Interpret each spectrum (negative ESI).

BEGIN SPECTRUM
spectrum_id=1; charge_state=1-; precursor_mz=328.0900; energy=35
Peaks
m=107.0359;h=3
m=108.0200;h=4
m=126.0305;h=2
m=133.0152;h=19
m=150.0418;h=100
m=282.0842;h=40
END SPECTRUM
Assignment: The ion is C11H14N5O7-. (p = 1.00). Elutes at 3.9 min.
Annotated peaks: 282.0842 C10H12N5O5- loss of CH2O2; 150.0418 C5H4N5O-; 108.0200 C4H2N3O-

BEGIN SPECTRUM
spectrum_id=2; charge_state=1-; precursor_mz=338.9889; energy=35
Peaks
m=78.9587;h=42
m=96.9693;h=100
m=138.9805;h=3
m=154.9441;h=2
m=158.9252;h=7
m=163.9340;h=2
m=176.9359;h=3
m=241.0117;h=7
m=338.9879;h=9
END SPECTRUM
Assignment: Ion C6H13O12P2-, likely [M-H]- of C6H14O12P2; structure open. Class: Organooxygen compounds. (p = 0.99). Elutes at 3.9 min.
Annotated peaks: 338.9879 C6H13O12P2- (precursor); 241.0117 C6H10O8P- loss of H3PO4; 96.9693 H2O4P-; 78.9587 O3P-
Chance of each structure for C6H14O12P2 [M-H]-: 0.30 Fosfructose, O=P(O)(O)OCC1OC(O)(COP(=O)(O)O)C(O)C1O; 0.14 1,6-di-O-phosphono-fructose, O=C(COP(=O)(O)O)C(O)C(O)C(O)COP(=O)(O)O; 0.13 Fructose 2,6-bisphosphate, O=P(O)(O)OCC1OC(CO)(OP(=O)(O)O)C(O)C1O; 0.43 not listed

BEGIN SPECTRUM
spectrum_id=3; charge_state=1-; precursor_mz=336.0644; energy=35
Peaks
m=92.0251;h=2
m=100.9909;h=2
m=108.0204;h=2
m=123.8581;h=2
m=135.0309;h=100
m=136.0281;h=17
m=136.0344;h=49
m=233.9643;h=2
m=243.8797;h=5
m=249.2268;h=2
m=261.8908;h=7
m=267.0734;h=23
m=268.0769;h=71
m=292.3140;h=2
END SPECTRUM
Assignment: Not annotated. Elutes at 3.9 min.

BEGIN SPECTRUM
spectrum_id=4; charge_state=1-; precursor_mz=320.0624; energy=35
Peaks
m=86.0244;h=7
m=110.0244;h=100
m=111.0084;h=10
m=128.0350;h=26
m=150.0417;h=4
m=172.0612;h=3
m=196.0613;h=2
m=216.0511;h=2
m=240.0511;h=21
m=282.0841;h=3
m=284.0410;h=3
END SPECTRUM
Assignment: Ion C11H14NO10-, likely [M-H]- of C11H15NO10; structure open. Class: Carboxylic acids and derivatives. (p = 1.00). Elutes at 3.9 min.
Annotated peaks: 240.0511 C10H10NO6- loss of CH4O4; 128.0350 C5H6NO3-; 111.0084 C5H3O3-; 110.0244 C5H4NO2-; 86.0244 C3H4NO2-
Chance of each structure for C11H15NO10 [M-H]-: 0.47 O=C(O)CCC(NC(=O)CC(O)(CC(=O)O)C(=O)O)C(=O)O; 0.30 O=C(O)CCC(NC(=O)C(O)(CC(=O)O)CC(=O)O)C(=O)O; 0.23 not listed

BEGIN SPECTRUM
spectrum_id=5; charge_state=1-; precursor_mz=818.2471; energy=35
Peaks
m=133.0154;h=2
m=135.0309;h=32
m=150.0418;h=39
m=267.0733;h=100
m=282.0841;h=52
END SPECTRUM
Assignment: No confident match or formula. Elutes at 4.0 min.

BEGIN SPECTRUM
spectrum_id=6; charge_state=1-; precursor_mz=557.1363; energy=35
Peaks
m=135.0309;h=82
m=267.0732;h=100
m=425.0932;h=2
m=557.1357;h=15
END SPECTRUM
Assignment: The ion is C20H22N8NaO10-. Another ion of the same compound would help confirm this. (p = 0.97). Elutes at 4.0 min.
Annotated peaks: 557.1357 C20H22N8NaO10- (precursor); 267.0732 C10H11N4O5-; 135.0309 C5H3N4O-

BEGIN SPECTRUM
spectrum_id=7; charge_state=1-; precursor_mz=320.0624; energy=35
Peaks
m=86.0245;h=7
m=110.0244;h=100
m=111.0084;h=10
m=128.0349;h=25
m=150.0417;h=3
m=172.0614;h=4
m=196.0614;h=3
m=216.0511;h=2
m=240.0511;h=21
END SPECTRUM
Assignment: Ion C11H14NO10-, likely [M-H]- of C11H15NO10; structure open. Class: Carboxylic acids and derivatives. (p = 1.00). Elutes at 4.0 min.
Annotated peaks: 240.0511 C10H10NO6- loss of CH4O4; 128.0349 C5H6NO3-; 111.0084 C5H3O3-; 110.0244 C5H4NO2-; 86.0245 C3H4NO2-
Chance of each structure for C11H15NO10 [M-H]-: 0.47 O=C(O)CCC(NC(=O)CC(O)(CC(=O)O)C(=O)O)C(=O)O; 0.30 O=C(O)CCC(NC(=O)C(O)(CC(=O)O)CC(=O)O)C(=O)O; 0.23 not listed

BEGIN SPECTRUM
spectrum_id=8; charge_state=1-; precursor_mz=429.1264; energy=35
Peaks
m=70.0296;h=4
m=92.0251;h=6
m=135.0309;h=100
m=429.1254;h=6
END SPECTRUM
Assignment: Ion C16H21N4O10-, likely [M-H]- of C16H22N4O10; structure open. Class: Purine nucleosides. (p = 0.72). Elutes at 4.0 min.
Annotated peaks: 429.1254 C16H21N4O10- (precursor); 135.0309 C5H3N4O-; 92.0251 C4H2N3-

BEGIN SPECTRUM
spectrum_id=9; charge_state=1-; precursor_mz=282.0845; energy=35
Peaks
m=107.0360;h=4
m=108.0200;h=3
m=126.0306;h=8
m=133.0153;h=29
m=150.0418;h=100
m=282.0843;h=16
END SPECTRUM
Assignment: Level 2: Guanosine | C10H13N5O5 | [M-H]- | N=c1nc(O)c2ncn(C3OC(CO)C(O)C3O)c2[nH]1 No standard was run, so an isomer is possible. Possibly an in-source product of scan 5. Elutes at 4.0 min.
Annotated peaks: 282.0843 C10H12N5O5- (precursor); 150.0418 C5H4N5O- from *n1cnc2c(O)nc(=N)[nH]c21; 126.0306 C4H4N3O2-; 108.0200 C4H2N3O-; 107.0360 C4H3N4-

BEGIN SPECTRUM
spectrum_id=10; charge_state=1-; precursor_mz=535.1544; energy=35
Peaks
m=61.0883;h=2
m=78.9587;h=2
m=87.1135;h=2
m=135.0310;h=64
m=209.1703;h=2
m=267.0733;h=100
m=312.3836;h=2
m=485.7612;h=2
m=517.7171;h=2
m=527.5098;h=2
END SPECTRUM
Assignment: The ion is C20H23N8O10-. Class: Purine nucleosides. (p = 0.97). Elutes at 4.1 min.
Annotated peaks: 267.0733 C10H11N4O5-; 135.0310 C5H3N4O-

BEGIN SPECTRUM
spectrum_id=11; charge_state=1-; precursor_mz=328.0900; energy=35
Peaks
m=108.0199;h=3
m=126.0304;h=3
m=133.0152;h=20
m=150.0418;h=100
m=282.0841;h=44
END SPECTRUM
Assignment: The ion is C11H14N5O7-. Class: Purine nucleosides. (p = 1.00). Elutes at 4.1 min.
Annotated peaks: 282.0841 C10H12N5O5- loss of CH2O2; 150.0418 C5H4N5O-

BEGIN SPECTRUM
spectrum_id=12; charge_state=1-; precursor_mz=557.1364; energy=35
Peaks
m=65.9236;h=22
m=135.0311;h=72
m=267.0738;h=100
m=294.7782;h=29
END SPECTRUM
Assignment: The ion is C20H22N8NaO10-. Another ion of the same compound would help confirm this. (p = 0.95). Elutes at 4.1 min.
Annotated peaks: 135.0311 C5H3N4O-

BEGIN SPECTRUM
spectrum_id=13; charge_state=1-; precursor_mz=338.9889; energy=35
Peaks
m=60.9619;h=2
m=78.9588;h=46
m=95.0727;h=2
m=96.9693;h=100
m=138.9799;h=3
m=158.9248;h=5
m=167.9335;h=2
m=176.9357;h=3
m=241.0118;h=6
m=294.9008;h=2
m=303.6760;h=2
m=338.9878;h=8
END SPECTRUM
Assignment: Ion C6H13O12P2-, likely [M-H]- of C6H14O12P2; structure open. Class: Organooxygen compounds. (p = 0.99). Elutes at 4.1 min.
Annotated peaks: 338.9878 C6H13O12P2- (precursor); 241.0118 C6H10O8P- loss of H3PO4; 96.9693 H2O4P-; 78.9588 O3P-
Chance of each structure for C6H14O12P2 [M-H]-: 0.30 Fosfructose, O=P(O)(O)OCC1OC(O)(COP(=O)(O)O)C(O)C1O; 0.14 1,6-di-O-phosphono-fructose, O=C(COP(=O)(O)O)C(O)C(O)C(O)COP(=O)(O)O; 0.13 Fructose 2,6-bisphosphate, O=P(O)(O)OCC1OC(CO)(OP(=O)(O)O)C(O)C1O; 0.43 not listed

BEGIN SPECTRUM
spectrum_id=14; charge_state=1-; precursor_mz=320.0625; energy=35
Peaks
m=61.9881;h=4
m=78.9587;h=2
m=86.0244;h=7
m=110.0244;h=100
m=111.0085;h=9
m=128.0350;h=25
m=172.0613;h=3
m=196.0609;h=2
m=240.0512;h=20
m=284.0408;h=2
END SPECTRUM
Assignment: Ion C11H14NO10-, likely [M-H]- of C11H15NO10; structure open. Class: Carboxylic acids and derivatives. (p = 1.00). Elutes at 4.1 min.
Annotated peaks: 240.0512 C10H10NO6- loss of CH4O4; 128.0350 C5H6NO3-; 111.0085 C5H3O3-; 110.0244 C5H4NO2-; 86.0244 C3H4NO2-
Chance of each structure for C11H15NO10 [M-H]-: 0.47 O=C(O)CCC(NC(=O)CC(O)(CC(=O)O)C(=O)O)C(=O)O; 0.30 O=C(O)CCC(NC(=O)C(O)(CC(=O)O)CC(=O)O)C(=O)O; 0.23 not listed

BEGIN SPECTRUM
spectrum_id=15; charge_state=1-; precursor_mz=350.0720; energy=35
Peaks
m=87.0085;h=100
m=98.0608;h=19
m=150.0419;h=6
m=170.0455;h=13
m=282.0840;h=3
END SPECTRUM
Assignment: Ion C11H13N5NaO7-, likely [M-H+HCOONa]- of C10H13N5O5; structure open. Another ion of the same compound would help confirm this. (p = 0.92). Elutes at 4.1 min.
Annotated peaks: 150.0419 C5H4N5O-; 98.0608 C5H8NO-; 87.0085 C3H3O3-

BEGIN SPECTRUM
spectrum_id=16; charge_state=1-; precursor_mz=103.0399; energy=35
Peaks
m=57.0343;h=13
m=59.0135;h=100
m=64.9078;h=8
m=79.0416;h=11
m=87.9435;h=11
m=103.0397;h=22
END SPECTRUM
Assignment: The ion is C4H7O3-. (p = 0.99). Elutes at 4.1 min.
Annotated peaks: 103.0397 C4H7O3- (precursor); 59.0135 C2H3O2- loss of C2H4O; 57.0343 C3H5O- loss of CH2O2

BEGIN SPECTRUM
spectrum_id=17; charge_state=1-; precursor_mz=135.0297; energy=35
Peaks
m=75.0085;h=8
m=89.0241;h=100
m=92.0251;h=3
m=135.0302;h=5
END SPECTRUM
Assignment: The ion is C4H7O5-. May be an in-source fragment. (p = 1.00). Elutes at 4.1 min.
Annotated peaks: 135.0302 C4H7O5- (precursor); 89.0241 C3H5O3- loss of CH2O2; 75.0085 C2H3O3- loss of C2H4O2

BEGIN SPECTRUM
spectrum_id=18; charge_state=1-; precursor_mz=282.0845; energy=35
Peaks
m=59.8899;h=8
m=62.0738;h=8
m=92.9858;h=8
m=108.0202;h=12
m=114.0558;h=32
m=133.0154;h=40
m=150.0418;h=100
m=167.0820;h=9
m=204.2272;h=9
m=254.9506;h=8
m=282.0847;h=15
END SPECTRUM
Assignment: The ion is C10H12N5O5-. (p = 1.00). Elutes at 4.1 min.
Annotated peaks: 282.0847 C10H12N5O5- (precursor); 167.0820 C8H11N2O2-; 150.0418 C5H4N5O-; 114.0558 C5H8NO2-; 108.0202 C4H2N3O-

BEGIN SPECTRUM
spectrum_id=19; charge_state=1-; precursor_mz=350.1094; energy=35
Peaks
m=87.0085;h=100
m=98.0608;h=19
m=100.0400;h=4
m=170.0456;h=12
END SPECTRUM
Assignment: Ion C13H20NO10-, likely [M-H]- of C13H21NO10; structure open. (p = 0.96). Elutes at 4.1 min.
Annotated peaks: 170.0456 C7H8NO4-; 98.0608 C5H8NO-; 87.0085 C3H3O3-
Chance of each structure for C13H21NO10 [M-H]-: 0.47 N-Acetyl-9-O-acetylneuraminic acid, CC(=O)NC1C(O)CC(O)(C(=O)O)OC1C(O)C(O)COC(C)=O; 0.10 7-O-Acetyl-N-acetylneuraminic acid, CC(=O)NC1C(O)CC(O)(C(=O)O)OC1C(OC(C)=O)C(O)CO; 0.05 CC(=O)NC(C(O)CC(=O)C(=O)O)C(O)C(O)C(O)COC(C)=O; 0.04 CC(=O)NC1C(O)CC(O)(C(=O)O)OC1C(O)C(CO)OC(C)=O; 0.03 CC(=O)NC1C(OC(C)=O)CC(O)(C(=O)O)OC1C(O)C(O)CO; 0.31 not listed

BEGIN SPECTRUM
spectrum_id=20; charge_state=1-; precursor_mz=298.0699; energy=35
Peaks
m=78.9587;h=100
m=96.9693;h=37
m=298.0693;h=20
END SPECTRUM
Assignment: Ion C9H17NO8P-, likely [M-H]- of C9H18NO8P; structure open. (p = 0.96). Elutes at 4.2 min.
Annotated peaks: 298.0693 C9H17NO8P- (precursor); 96.9693 H2O4P-; 78.9587 O3P-
Chance of each structure for C9H18NO8P [M-H]-: 0.37 Phosphopantothenic acid, CC(C)(COP(=O)(O)O)C(O)C(=O)NCCC(=O)O; 0.06 CC(NC(=O)C(O)C(C)(C)COP(=O)(O)O)C(=O)O; 0.57 not listed

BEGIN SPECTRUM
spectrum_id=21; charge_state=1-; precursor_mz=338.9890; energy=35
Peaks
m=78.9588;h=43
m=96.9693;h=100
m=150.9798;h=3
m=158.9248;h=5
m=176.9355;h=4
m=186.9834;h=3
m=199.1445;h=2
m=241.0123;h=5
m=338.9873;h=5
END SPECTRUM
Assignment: Ion C6H13O12P2-, likely [M-H]- of C6H14O12P2; structure open. Class: Organooxygen compounds. (p = 0.99). Elutes at 4.2 min.
Annotated peaks: 338.9873 C6H13O12P2- (precursor); 241.0123 C6H10O8P- loss of H3PO4; 96.9693 H2O4P-; 78.9588 O3P-
Chance of each structure for C6H14O12P2 [M-H]-: 0.30 Fosfructose, O=P(O)(O)OCC1OC(O)(COP(=O)(O)O)C(O)C1O; 0.14 1,6-di-O-phosphono-fructose, O=C(COP(=O)(O)O)C(O)C(O)C(O)COP(=O)(O)O; 0.13 Fructose 2,6-bisphosphate, O=P(O)(O)OCC1OC(CO)(OP(=O)(O)O)C(O)C1O; 0.43 not listed

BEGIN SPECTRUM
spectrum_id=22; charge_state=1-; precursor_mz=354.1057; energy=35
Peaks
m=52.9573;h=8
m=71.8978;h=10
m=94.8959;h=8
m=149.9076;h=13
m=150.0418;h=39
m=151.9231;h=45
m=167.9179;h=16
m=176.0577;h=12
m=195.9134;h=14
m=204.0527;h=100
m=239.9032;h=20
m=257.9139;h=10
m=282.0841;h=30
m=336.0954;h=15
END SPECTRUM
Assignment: The ion is C13H16N5O7-. (p = 0.98). Elutes at 4.2 min.
Annotated peaks: 282.0841 C10H12N5O5- loss of C3H4O2; 204.0527 C8H6N5O2-; 176.0577 C7H6N5O-; 150.0418 C5H4N5O-

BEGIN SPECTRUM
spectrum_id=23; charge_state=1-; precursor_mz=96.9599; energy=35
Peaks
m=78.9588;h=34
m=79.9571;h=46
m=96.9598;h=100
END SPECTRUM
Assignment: The ion is HO4S-. May be an in-source fragment. (p = 0.95). Elutes at 4.2 min.

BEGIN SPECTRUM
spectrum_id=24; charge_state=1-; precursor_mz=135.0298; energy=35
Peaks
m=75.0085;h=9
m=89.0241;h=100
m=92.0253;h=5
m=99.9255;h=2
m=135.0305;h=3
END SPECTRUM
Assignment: The ion is C4H7O5-. May be an in-source fragment. (p = 1.00). Elutes at 4.2 min.
Annotated peaks: 135.0305 C4H7O5- (precursor); 89.0241 C3H5O3- loss of CH2O2; 75.0085 C2H3O3- loss of C2H4O2

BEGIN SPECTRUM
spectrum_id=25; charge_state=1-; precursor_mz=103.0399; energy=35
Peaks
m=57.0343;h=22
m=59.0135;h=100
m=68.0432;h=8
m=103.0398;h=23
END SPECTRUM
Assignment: The ion is C4H7O3-. (p = 0.92). Elutes at 4.2 min.
Annotated peaks: 103.0398 C4H7O3- (precursor); 59.0135 C2H3O2- loss of C2H4O; 57.0343 C3H5O- loss of CH2O2

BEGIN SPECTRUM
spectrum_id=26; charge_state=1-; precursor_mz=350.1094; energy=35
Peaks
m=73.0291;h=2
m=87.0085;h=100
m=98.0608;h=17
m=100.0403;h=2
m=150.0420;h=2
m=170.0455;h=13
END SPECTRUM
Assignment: Ion C13H20NO10-, likely [M-H]- of C13H21NO10; structure open. Class: Organooxygen compounds. (p = 0.97). Elutes at 4.2 min.
Annotated peaks: 170.0455 C7H8NO4-; 98.0608 C5H8NO-; 87.0085 C3H3O3-
Chance of each structure for C13H21NO10 [M-H]-: 0.47 N-Acetyl-9-O-acetylneuraminic acid, CC(=O)NC1C(O)CC(O)(C(=O)O)OC1C(O)C(O)COC(C)=O; 0.10 7-O-Acetyl-N-acetylneuraminic acid, CC(=O)NC1C(O)CC(O)(C(=O)O)OC1C(OC(C)=O)C(O)CO; 0.05 CC(=O)NC(C(O)CC(=O)C(=O)O)C(O)C(O)C(O)COC(C)=O; 0.04 CC(=O)NC1C(O)CC(O)(C(=O)O)OC1C(O)C(CO)OC(C)=O; 0.03 CC(=O)NC1C(OC(C)=O)CC(O)(C(=O)O)OC1C(O)C(O)CO; 0.31 not listed

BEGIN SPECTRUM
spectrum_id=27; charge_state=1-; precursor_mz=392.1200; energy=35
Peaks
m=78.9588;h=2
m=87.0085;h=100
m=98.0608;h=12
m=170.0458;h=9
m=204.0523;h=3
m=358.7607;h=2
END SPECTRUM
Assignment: Ion C15H22NO11-, likely [M-H]- of C15H23NO11; structure open. Class: Organooxygen compounds. (p = 0.91). Elutes at 4.2 min.
Annotated peaks: 170.0458 C7H8NO4-; 98.0608 C5H8NO-; 87.0085 C3H3O3-
Chance of each structure for C15H23NO11 [M-H]-: 0.18 CC(=O)NC1C(O)CC(O)(C(=O)O)OC1C(O)C(COC(C)=O)OC(C)=O; 0.12 CC(=O)NC1C(O)CC(O)(C(=O)O)OC1C(OC(C)=O)C(O)COC(C)=O; 0.03 CC(=O)NC(C(O)CC(=O)C(=O)O)C(O)C(OC(C)=O)C(O)COC(C)=O; 0.67 not listed

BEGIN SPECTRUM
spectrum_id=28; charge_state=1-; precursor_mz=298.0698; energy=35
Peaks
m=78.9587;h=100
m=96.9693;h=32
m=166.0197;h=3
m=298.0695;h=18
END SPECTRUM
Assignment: The ion is C9H17NO8P-. (p = 1.00). Elutes at 4.2 min.
Annotated peaks: 298.0695 C9H17NO8P- (precursor); 96.9693 H2O4P-; 78.9587 O3P-

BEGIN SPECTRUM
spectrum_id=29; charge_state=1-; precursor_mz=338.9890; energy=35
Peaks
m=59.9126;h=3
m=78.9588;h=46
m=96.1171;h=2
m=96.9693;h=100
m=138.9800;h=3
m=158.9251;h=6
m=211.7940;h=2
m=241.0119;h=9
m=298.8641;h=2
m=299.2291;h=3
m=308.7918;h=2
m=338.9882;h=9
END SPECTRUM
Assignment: Ion C6H13O12P2-, likely [M-H]- of C6H14O12P2; structure open. Class: Organooxygen compounds. (p = 0.99). Elutes at 4.3 min.
Annotated peaks: 338.9882 C6H13O12P2- (precursor); 241.0119 C6H10O8P- loss of H3PO4; 96.9693 H2O4P-; 78.9588 O3P-
Chance of each structure for C6H14O12P2 [M-H]-: 0.30 Fosfructose, O=P(O)(O)OCC1OC(O)(COP(=O)(O)O)C(O)C1O; 0.14 1,6-di-O-phosphono-fructose, O=C(COP(=O)(O)O)C(O)C(O)C(O)COP(=O)(O)O; 0.13 Fructose 2,6-bisphosphate, O=P(O)(O)OCC1OC(CO)(OP(=O)(O)O)C(O)C1O; 0.43 not listed

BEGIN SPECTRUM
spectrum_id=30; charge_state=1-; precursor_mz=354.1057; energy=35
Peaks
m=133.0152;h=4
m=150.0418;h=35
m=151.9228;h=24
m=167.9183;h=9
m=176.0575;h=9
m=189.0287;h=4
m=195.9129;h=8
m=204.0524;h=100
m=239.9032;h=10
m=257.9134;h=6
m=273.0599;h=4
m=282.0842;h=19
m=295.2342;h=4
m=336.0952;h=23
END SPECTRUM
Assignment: The ion is C13H16N5O7-. Class: Purine nucleosides. (p = 0.98). Elutes at 4.3 min.
Annotated peaks: 336.0952 C13H14N5O6- loss of H2O; 282.0842 C10H12N5O5- loss of C3H4O2; 204.0524 C8H6N5O2-; 176.0575 C7H6N5O-; 150.0418 C5H4N5O-

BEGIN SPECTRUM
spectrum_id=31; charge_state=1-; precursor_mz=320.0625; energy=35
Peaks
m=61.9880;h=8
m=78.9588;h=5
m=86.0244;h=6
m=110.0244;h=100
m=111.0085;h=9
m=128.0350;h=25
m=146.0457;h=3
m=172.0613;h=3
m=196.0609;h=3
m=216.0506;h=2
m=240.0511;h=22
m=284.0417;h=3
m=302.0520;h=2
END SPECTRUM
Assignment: Ion C11H14NO10-, likely [M-H]- of C11H15NO10; structure open. Class: Carboxylic acids and derivatives. (p = 0.99). Elutes at 4.3 min.
Annotated peaks: 240.0511 C10H10NO6- loss of CH4O4; 128.0350 C5H6NO3-; 111.0085 C5H3O3-; 110.0244 C5H4NO2-; 86.0244 C3H4NO2-
Chance of each structure for C11H15NO10 [M-H]-: 0.47 O=C(O)CCC(NC(=O)CC(O)(CC(=O)O)C(=O)O)C(=O)O; 0.30 O=C(O)CCC(NC(=O)C(O)(CC(=O)O)CC(=O)O)C(=O)O; 0.23 not listed

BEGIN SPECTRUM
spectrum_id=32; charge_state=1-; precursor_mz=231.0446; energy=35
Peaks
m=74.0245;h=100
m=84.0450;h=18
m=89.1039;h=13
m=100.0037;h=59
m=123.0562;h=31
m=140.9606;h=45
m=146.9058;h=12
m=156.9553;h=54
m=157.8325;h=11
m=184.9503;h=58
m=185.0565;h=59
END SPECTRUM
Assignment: Ion C8H11N2O4S-, likely [M-H]- of C8H12N2O4S; structure open. Class: Carboxylic acids and derivatives. (p = 0.95). Elutes at 4.3 min.
Annotated peaks: 185.0565 C7H9N2O4- loss of CH2S; 123.0562 C6H7N2O-; 100.0037 C3H2NO3-; 84.0450 C4H6NO-; 74.0245 C2H4NO2-
Chance of each structure for C8H12N2O4S [M-H]-: 0.47 2-[(3-acetyl-1,3-thiazolidine-4-carbonyl)amino]acetic acid, CC(=O)N1CSCC1C(=O)NCC(=O)O; 0.05 O=C(O)CNC(=O)CC(=O)C1CSCN1 (in silico); 0.48 not listed

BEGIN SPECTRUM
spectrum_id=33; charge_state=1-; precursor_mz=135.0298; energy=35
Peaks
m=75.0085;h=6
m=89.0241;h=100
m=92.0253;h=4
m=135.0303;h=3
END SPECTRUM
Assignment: The ion is C4H7O5-. May be an in-source fragment. (p = 1.00). Elutes at 4.3 min.
Annotated peaks: 135.0303 C4H7O5- (precursor); 89.0241 C3H5O3- loss of CH2O2; 75.0085 C2H3O3- loss of C2H4O2

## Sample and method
Species: Homo sapiens
MS platform: Thermo Fusion Tribrid Orbitrap
Clinical group: ulcerative colitis
Treatment: before FMT-AID
Material: colon biopsy
Run details: sample source: Biopsy; factor: Pre-FMT
Data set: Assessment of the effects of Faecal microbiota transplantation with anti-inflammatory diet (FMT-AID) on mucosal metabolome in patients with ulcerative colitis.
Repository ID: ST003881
